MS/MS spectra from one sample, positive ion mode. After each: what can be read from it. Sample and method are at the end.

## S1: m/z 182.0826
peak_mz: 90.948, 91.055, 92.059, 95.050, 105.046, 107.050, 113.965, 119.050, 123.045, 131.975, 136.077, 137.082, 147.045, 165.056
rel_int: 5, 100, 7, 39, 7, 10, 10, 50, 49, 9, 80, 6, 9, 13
assignment: -, C7H7+ benzyl/tropylium, -, C6H7O+ (piece *c1ccc(O)cc1), -, C7H7O+ hydroxybenzyl, -, C8H7O+ (loss of CH5NO2), C7H7O2+ (loss of C2H5NO), -, C8H10NO+ tyrosine immonium, -, C9H7O2+ (loss of H2O + NH3), C9H9O3+ (loss of NH3)
Interpretation: Tyrosine, C9H11NO3, [M+H]+, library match (level 2). SMILES NC(Cc1ccc(O)cc1)C(=O)O. RT 25 s.

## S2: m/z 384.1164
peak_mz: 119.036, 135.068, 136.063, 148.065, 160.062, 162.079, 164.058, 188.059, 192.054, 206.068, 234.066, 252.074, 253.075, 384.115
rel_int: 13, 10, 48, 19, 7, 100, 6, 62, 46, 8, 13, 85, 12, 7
assignment: -, -, -, -, -, -, -, -, C7H6N5O2+ (loss of C7H12O6), -, -, -, -, C14H18N5O8+ precursor
Interpretation: Tentative: S-N6-succinyladenosine (C14H17N5O8, [M+H]+), C(C(=O)O)C(Nc1ncnc2c1ncn2C1OC(CO)C(O)C1O)C(=O)O, or a close isomer. RT 100 s.

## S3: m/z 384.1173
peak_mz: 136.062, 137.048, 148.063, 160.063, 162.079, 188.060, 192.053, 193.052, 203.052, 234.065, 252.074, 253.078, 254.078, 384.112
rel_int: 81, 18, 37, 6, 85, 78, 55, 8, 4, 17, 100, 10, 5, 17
assignment: -, -, -, -, -, C8H6N5O+ (loss of C6H12O7), -, -, -, -, -, -, -, -
Interpretation: C14H17N5O8, [M+H]+: S-N6-succinyladenosine or an isomer (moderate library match). O=C(O)CC(Nc1ncnc2c1ncn2C1OC(CO)C(O)C1O)C(=O)O. RT 98 s.

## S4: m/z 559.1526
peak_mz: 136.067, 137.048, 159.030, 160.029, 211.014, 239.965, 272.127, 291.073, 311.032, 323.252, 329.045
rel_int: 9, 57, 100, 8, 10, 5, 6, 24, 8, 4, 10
assignment: -, C5H5N4O+, -, -, -, -, -, -, -, -, -
Interpretation: Ion formula C20H24N8NaO10+; adduct and structure open. Class: Purine nucleosides. Estimated probability 0.99. RT 34 s.
Chance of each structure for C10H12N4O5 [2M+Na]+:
Inosine, O=c1nc[nH]c2c1ncn2C1OC(CO)C(O)C1O 30%
something else 70%

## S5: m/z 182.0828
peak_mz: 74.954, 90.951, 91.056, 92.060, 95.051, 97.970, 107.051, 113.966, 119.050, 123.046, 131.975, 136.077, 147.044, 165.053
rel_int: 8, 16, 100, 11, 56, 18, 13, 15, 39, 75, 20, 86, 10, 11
assignment: -, -, C7H7+ (loss of C2H5NO3), -, C6H7O+ (loss of C3H5NO2), -, C7H7O+ (loss of C2H5NO2), -, C8H7O+ (loss of CH5NO2), C7H7O2+ (loss of C2H5NO), -, C8H10NO+ (loss of CH2O2), C9H7O2+ (loss of H2O + NH3), -
Interpretation: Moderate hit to Tyrosine, NC(Cc1ccc(O)cc1)C(=O)O; C9H11NO3 as [M+H]+. The formula is firmer than the structure. RT 26 s.

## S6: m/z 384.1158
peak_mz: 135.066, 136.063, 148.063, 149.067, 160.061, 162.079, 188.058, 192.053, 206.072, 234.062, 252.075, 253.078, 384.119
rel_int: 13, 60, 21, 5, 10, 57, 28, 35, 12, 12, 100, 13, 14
assignment: -, -, -, -, -, -, -, -, C13H8N3+ (loss of CH10N2O8), -, C9H10N5O4+ (loss of C5H8O4), -, C14H18N5O8+ precursor
Interpretation: Tentative: S-N6-succinyladenosine (C14H17N5O8, [M+H]+), C(=O)(O)C(CC(=O)O)Nc1ncnc2c1ncn2C1OC(CO)C(O)C1O, or a close isomer. (Purine nucleosides). RT 109 s.

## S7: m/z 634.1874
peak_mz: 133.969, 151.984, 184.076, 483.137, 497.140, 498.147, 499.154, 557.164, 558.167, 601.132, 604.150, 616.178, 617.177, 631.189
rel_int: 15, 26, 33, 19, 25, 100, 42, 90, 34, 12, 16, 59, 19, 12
assignment: -, -, -, -, -, -, -, -, -, -, -, C25H29F3N5O8S+ (loss of H2O), -, -
Interpretation: Formula C25H30F3N5O9S ([M+H]+), rings plus double bonds: 12. No structure assigned. RT 178 s.

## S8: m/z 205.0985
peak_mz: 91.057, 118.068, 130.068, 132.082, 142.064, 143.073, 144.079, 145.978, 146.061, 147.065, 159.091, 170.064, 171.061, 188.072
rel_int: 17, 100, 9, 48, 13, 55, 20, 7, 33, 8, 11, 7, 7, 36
assignment: C7H7+ (loss of C4H6N2O2), C8H8N+ (loss of C3H5NO2), C9H8N+ (loss of C2H5NO2), C9H10N+ (loss of C2H3NO2), -, -, -, -, C9H8NO+ (loss of C2H5NO), -, -, C11H8NO+ (loss of H2O + NH3), -, C11H10NO2+ (loss of NH3)
Interpretation: Level 3: C11H12N2O2 | [M+H]+ | Tryptophan or isomer | c1cccc2[nH]cc(CC(N)C(=O)O)c12. Compound class: Organoheterocyclic compounds > Indoles and derivatives. RT 91 s.

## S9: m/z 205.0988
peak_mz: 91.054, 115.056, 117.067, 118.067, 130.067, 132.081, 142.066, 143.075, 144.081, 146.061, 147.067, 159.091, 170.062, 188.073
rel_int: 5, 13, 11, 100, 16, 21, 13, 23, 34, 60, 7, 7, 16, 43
assignment: C7H7+ (loss of C4H6N2O2), C9H7+ (loss of C2H6N2O2), C4H9N2O2+ (loss of C7H4), C8H8N+ (piece *c1c[nH]c2ccccc12), C9H8N+ indolylmethyl (quinolinium), C9H10N+ (piece *Cc1c[nH]c2ccccc12), C10H8N+ (loss of CH5NO2), -, C10H10N+ (loss of CH3NO2), C9H8NO+ (loss of C2H5NO), -, -, C11H8NO+ (loss of H2O + NH3), C11H10NO2+ (loss of NH3)
Interpretation: Tryptophan, C11H12N2O2, [M+H]+, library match (level 2). SMILES NC(Cc1c[nH]c2ccccc12)C(=O)O. RT 81 s.

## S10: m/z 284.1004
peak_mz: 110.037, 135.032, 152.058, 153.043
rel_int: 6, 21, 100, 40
assignment: C4H4N3O+ (loss of C6H10N2O4), C5H3N4O+ (loss of C5H11NO4), C5H6N5O+ (loss of C5H8O4), C5H5N4O2+ (loss of C5H9NO3)
Interpretation: Ion C10H14N5O5+, likely [M+H]+ of C10H13N5O5; structure open. Class: Purine nucleosides. Estimated probability 0.97. RT 29 s.
Chance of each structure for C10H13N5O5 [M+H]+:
Guanosine, Nc1nc2c(ncn2C2OC(CO)C(O)C2O)c(=O)[nH]1 42%
something else 58%

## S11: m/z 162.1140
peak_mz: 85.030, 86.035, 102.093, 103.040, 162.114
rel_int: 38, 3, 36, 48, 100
assignment: C4H5O2+ (loss of C3H11NO), -, C5H12NO+ (loss of C2H4O2), C4H7O3+ (loss of C3H9N), C7H16NO3+ precursor
Interpretation: Ion formula C7H16NO3+; adduct and structure open. Estimated probability 1.00. RT 15 s.

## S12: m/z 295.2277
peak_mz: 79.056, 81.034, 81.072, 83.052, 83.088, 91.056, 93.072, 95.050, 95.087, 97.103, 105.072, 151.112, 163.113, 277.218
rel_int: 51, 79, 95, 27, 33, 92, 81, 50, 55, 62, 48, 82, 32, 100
assignment: C6H7+, C5H5O+, C6H9+, -, C6H11+, C7H7+, C7H9+, C6H7O+, C7H11+, C7H13+ (loss of C11H18O3), C8H9+ (loss of C10H22O3), C10H15O+ (loss of C8H16O2), C11H15O+ (loss of C7H16O2), C18H29O2+ (loss of H2O)
Interpretation: Ion formula C18H31O3+; adduct and structure open. Estimated probability 0.99. RT 191 s.

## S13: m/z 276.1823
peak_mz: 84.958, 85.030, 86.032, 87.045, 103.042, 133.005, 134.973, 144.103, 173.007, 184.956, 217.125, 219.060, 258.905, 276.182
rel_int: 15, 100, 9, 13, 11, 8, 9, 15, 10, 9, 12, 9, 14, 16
assignment: -, C4H5O2+ (loss of C9H21NO3), -, C4H7O2+ (loss of C9H19NO3), -, -, -, C7H14NO2+ (loss of C6H12O3), -, -, -, -, -, C13H26NO5+ precursor
Interpretation: CAR 6:0;O, C13H25NO5, [M+H]+; acylcarnitine by its class-specific fragments. The places of the oxygens and of any double bond are not determined. RT 103 s.

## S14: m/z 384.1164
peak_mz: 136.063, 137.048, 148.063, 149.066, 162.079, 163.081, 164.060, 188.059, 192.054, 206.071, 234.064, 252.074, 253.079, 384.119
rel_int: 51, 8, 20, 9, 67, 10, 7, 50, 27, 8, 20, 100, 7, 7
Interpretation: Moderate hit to S-N6-succinyladenosine, C(O)C1OC(n2cnc3c(NC(CC(=O)O)C(=O)O)ncnc32)C(O)C1O; C14H17N5O8 as [M+H]+. The formula is firmer than the structure. Belongs to Nucleosides, nucleotides, and analogues / Purine nucleosides. RT 113 s.

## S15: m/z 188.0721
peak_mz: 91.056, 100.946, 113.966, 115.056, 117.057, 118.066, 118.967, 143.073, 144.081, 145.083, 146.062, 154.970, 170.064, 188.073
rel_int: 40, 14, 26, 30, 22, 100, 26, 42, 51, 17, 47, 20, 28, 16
assignment: C7H7+ (loss of C4H3NO2), -, -, C9H7+ (loss of C2H3NO2), -, C8H8N+ (loss of C3H2O2), -, -, C10H10N+ (loss of CO2), -, C9H8NO+ (loss of C2H2O), -, -, C11H10NO2+ precursor
Interpretation: Ion formula C11H10NO2+; adduct and structure open. Estimated probability 0.98. RT 80 s.

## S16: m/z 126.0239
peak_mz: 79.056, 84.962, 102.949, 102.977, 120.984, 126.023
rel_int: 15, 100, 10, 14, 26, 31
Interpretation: Unassigned. RT 42 s.

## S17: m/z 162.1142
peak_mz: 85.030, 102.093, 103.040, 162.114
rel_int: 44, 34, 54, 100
assignment: C4H5O2+ (loss of C3H11NO), C5H12NO+ (loss of C2H4O2), C4H7O3+ (loss of C3H9N), C7H16NO3+ precursor
Interpretation: Ion formula C7H16NO3+; adduct and structure open. Class: Organonitrogen compounds. Estimated probability 1.00. RT 16 s.

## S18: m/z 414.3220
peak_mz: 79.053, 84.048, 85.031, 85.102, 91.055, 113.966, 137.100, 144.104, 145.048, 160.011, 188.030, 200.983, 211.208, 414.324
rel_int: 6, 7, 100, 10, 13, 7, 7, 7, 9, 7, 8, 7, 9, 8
assignment: -, -, C4H5O2+, C6H13+, C7H7+, -, -, C7H14NO2+, -, -, -, -, C14H27O+, C23H44NO5+ precursor
Interpretation: CAR 16:1;O, C23H43NO5, [M+H]+; acylcarnitine by its class-specific fragments. RT 187 s.

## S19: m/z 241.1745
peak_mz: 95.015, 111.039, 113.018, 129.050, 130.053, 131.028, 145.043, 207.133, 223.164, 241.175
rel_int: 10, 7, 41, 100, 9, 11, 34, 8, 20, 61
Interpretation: Not annotated. RT 158 s.

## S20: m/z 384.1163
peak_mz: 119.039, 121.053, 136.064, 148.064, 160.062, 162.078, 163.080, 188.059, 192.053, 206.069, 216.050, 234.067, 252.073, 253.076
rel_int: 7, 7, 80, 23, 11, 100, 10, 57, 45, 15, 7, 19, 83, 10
assignment: -, -, C5H6N5+, C6H6N5+, -, -, -, -, -, -, -, C9H8N5O3+ (loss of C5H10O5), -, -
Interpretation: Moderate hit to S-N6-succinyladenosine, C1(n2cnc3c(NC(CC(=O)O)C(=O)O)ncnc32)OC(CO)C(O)C1O; C14H17N5O8 as [M+H]+. The formula is firmer than the structure. Belongs to Nucleosides, nucleotides, and analogues / Purine nucleosides. RT 111 s.

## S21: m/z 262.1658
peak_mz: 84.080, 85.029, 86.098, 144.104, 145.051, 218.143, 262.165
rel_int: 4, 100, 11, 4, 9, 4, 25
assignment: C5H10N+ (loss of C7H14O5), C4H5O2+ (loss of C8H19NO3), C5H12N+ (loss of C7H12O5), C7H14NO2+ (loss of C5H10O3), C6H9O4+ (loss of C6H15NO), C10H20NO4+ (loss of C2H4O), C12H24NO5+ precursor
Interpretation: Lipid: CAR 5:0;O (C12H23NO5, [M+H]+). RT 29 s.

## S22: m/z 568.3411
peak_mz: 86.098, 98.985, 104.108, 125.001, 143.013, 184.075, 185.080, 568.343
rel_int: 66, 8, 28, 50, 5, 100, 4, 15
assignment: C5H12N+, H4O4P+, C5H14NO+, C2H6O4P+, -, C5H15NO4P+, -, C30H51NO7P+ precursor
Interpretation: Fragments are those of a lysophosphatidylcholine. Mass fits LPC 22:6, C30H50NO7P, as [M+H]+. RT 200 s.

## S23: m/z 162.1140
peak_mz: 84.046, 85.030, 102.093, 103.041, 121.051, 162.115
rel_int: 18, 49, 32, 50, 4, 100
assignment: C4H6NO+ (loss of C3H10O2), C4H5O2+ (loss of C3H11NO), C5H12NO+ (loss of C2H4O2), C4H7O3+ (loss of C3H9N), -, C7H16NO3+ precursor
Interpretation: Ion formula C7H16NO3+; adduct and structure open. Class: Organonitrogen compounds. Estimated probability 1.00. RT 19 s.

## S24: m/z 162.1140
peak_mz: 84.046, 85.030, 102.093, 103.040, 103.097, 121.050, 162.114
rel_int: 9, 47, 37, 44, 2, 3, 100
assignment: C4H6NO+ (loss of C3H10O2), C4H5O2+ (loss of C3H11NO), C5H12NO+ (loss of C2H4O2), C4H7O3+ (loss of C3H9N), -, -, C7H16NO3+ precursor
Interpretation: Ion formula C7H16NO3+; adduct and structure open. Estimated probability 1.00. RT 18 s.

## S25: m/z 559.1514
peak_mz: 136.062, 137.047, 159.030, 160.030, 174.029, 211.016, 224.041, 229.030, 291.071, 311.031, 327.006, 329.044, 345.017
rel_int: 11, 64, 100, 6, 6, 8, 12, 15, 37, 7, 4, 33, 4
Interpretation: Ion formula C20H24N8NaO10+; adduct and structure open. Class: Purine nucleosides. Estimated probability 0.99. RT 31 s.
Chance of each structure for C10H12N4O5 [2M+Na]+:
Inosine, O=c1nc[nH]c2c1ncn2C1OC(CO)C(O)C1O 30%
something else 70%

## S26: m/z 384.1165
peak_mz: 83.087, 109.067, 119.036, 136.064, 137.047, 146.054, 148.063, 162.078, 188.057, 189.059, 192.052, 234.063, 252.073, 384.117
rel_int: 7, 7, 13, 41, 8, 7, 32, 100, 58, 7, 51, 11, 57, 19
assignment: -, -, -, C5H6N5+, -, -, -, -, -, -, -, -, -, C14H18N5O8+ precursor
Interpretation: C14H17N5O8, [M+H]+: S-N6-succinyladenosine or an isomer (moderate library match). c12ncnc(NC(CC(=O)O)C(=O)O)c1ncn2C1OC(CO)C(O)C1O. Belongs to Purine nucleosides. RT 97 s.

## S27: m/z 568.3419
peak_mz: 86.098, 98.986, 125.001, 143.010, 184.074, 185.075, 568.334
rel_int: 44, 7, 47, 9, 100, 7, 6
assignment: C5H12N+, H4O4P+, C2H6O4P+, C2H8O5P+, C5H15NO4P+, -, -
Interpretation: lysophosphatidylcholine; LPC 22:6; C30H50NO7P; [M+H]+. RT 199 s.

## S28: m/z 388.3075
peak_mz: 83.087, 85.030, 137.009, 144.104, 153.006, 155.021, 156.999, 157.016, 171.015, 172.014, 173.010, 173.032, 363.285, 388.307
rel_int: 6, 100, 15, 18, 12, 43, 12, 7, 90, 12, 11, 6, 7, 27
assignment: C6H11+, C4H5O2+, -, C7H14NO2+, -, -, -, -, -, -, -, -, -, C21H42NO5+ precursor
Interpretation: [M+H]+ of CAR 14:0;O, C21H41NO5 (rule-based lipid annotation). RT 179 s.

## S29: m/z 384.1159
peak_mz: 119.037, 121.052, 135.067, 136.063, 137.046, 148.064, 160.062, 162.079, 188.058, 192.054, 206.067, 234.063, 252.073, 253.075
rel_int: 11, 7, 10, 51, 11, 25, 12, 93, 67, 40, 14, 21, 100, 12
assignment: C5H3N4+, -, -, -, -, C6H6N5+, -, -, -, -, -, -, -, -
Interpretation: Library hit: S-N6-succinyladenosine; C14H17N5O8; [M+H]+; O=C(O)CC(Nc1ncnc2c1ncn2C1OC(CO)C(O)C1O)C(=O)O. Isomers are not excluded. Compound class: Nucleosides, nucleotides, and analogues / Purine nucleosides. RT 111 s.

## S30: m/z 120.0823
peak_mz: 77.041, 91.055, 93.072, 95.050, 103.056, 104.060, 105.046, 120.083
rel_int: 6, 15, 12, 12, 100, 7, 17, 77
assignment: C6H5+ (loss of C2H5N), C7H7+ (loss of CH3N), C7H9+ (loss of HCN), -, C8H7+ (loss of NH3), -, -, C8H10N+ precursor
Interpretation: Ion formula C8H10N+; adduct and structure open. May be an in-source fragment. Estimated probability 1.00. RT 43 s.

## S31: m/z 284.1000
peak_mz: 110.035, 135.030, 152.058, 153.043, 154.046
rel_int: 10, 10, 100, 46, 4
assignment: C4H4N3O+ (loss of C6H10N2O4), -, C5H6N5O+ (loss of C5H8O4), C5H5N4O2+ (loss of C5H9NO3), -
Interpretation: Ion C10H14N5O5+, likely [M+H]+ of C10H13N5O5; structure open. Class: Purine nucleosides. Estimated probability 0.98. RT 31 s.
Chance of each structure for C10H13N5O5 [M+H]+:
Guanosine, Nc1nc2c(ncn2C2OC(CO)C(O)C2O)c(=O)[nH]1 43%
something else 57%

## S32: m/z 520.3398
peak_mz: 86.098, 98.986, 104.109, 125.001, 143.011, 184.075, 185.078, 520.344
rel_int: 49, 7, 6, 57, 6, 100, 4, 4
assignment: C5H12N+, H4O4P+, C5H14NO+, C2H6O4P+, C2H8O5P+, C5H15NO4P+, -, C26H51NO7P+ precursor
Interpretation: LPC 18:2, C26H50NO7P, [M+H]+; lysophosphatidylcholine by its class-specific fragments. RT 198 s.

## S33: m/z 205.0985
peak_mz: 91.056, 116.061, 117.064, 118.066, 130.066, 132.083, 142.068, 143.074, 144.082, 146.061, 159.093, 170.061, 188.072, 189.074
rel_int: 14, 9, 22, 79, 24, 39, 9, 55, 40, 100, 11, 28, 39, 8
assignment: C7H7+ (loss of C4H6N2O2), -, -, C8H8N+ (piece *c1c[nH]c2ccccc12), C9H8N+ indolylmethyl (quinolinium), C9H10N+ (piece *Cc1c[nH]c2ccccc12), C10H8N+ (loss of CH5NO2), -, C10H10N+ (loss of CH3NO2), C9H8NO+ (loss of C2H5NO), C10H11N2+ tryptophan immonium, C11H8NO+ (loss of H2O + NH3), C11H10NO2+ (loss of NH3), -
Interpretation: [M+H]+, C11H12N2O2, NC(Cc1c[nH]c2ccccc12)C(=O)O, Tryptophan [level 2]. RT 90 s.

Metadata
MS platform: maXis
Study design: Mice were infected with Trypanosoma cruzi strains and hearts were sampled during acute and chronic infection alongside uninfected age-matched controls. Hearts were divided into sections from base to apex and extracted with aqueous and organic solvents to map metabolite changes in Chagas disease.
Run details: run type: pooled QC
Dataset: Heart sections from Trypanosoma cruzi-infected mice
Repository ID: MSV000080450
